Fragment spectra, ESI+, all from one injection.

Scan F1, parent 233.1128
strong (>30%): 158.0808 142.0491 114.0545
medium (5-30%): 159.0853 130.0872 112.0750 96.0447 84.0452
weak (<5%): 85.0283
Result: Ion C9H17N2O5+, likely [M+H]+ of C9H16N2O5; structure open. Class: Carboxylic acids and derivatives. Estimated probability 0.97. Eluted at 0.3 min.
Peaks:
- 158.0808 C7H12NO3+ (loss of C2H5NO2)
- 142.0491 C6H8NO3+ (loss of C3H9NO2)
- 130.0872 C6H12NO2+
- 114.0545 C5H8NO2+
- 112.0750 C6H10NO+
- 96.0447 C5H6NO+
- 85.0283 C4H5O2+
- 84.0452 C4H6NO+

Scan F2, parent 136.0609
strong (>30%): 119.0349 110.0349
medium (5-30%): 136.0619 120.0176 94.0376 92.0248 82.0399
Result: Composition C5H6N5+; not identified further. Class: Imidazopyrimidines. Estimated probability 1.00. Eluted at 0.3 min.
Peaks:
- 136.0619 C5H6N5+ precursor
- 119.0349 C5H3N4+ (loss of NH3)
- 92.0248 C4H2N3+ (loss of CH4N2)
- 82.0399 C3H4N3+ (loss of C2H2N2)

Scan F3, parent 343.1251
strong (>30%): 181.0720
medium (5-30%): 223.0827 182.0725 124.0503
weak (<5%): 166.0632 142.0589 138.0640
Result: Ion C13H19N4O7+, likely [M+H]+ of C13H18N4O7; structure open. Estimated probability 0.97. Eluted at 0.6 min.
Peaks:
- 223.0827 C9H11N4O3+
- 181.0720 C7H9N4O2+
- 124.0503 C5H6N3O+
Ranked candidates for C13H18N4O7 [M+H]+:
- Cn1c(=O)c2c(ncn2C2OC(CO)C(O)C(O)C2O)n(C)c1=O 0.09
- Cn1c(=O)c2ncn(C3OC(C(O)CO)C(O)C3O)c2n(C)c1=O 0.05
- Cn1cnc2c1c(=O)n(C1OC(CO)C(O)C(O)C1O)c(=O)n2C (in silico) 0.04
- other 0.82

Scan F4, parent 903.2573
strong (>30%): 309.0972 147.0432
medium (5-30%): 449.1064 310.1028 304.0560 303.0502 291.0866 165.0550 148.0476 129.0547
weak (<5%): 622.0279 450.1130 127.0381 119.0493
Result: Ion C42H47O22+, likely [M+H]+ of C42H46O22; structure open. Class: Flavonoids. Estimated probability 0.99. Eluted at 4.4 min.
Peaks:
- 449.1064 C21H21O11+
- 309.0972 C15H17O7+
- 303.0502 C15H11O7+
- 291.0866 C15H15O6+
- 165.0550 C9H9O3+
- 147.0432 C9H7O2+
- 129.0547 C6H9O3+
Ranked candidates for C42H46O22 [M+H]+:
- CC1OC(Oc2cc(O)c3c(=O)c(OC4OC(COC(=O)C=Cc5ccc(O)cc5)C(O)C(O)C4OC4OC(C)C(O)C(O)C4O)c(-c4ccc(O)c(O)c4)oc3c2)C(O)C(O)C1O 0.19
- CC1OC(OCC2OC(Oc3c(-c4ccc(O)c(O)c4)oc4cc(OC5OC(C)C(O)C(O)C5O)cc(O)c4c3=O)C(O)C(O)C2OC(=O)C=Cc2ccc(O)cc2)C(O)C(O)C1O 0.08
- Sarmenoside II, CC1OC(Oc2cc(O)c3c(=O)c(OC4OC(C)C(O)C(O)C4OC4OC(COC(=O)C=Cc5ccc(O)cc5)C(O)C(O)C4O)c(-c4ccc(O)c(O)c4)oc3c2)C(O)C(O)C1O 0.05
- CC1OC(OCC2OC(Oc3c(-c4ccc(O)c(O)c4)oc4cc(OC5OC(C)C(O)C(O)C5O)cc(O)c4c3=O)C(OC(=O)C=Cc3ccc(O)cc3)C(O)C2O)C(O)C(O)C1O (in silico) 0.04
- other 0.64

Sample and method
Source given for the study: food metagenome
MS platform: maXis
Preparation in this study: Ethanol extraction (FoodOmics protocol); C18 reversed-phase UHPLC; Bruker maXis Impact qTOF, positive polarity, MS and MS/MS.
This injection: method: C18 reversed-phase UHPLC, maXis Impact, positive mode; material: Pu'er tea; extract: ethanol
Project: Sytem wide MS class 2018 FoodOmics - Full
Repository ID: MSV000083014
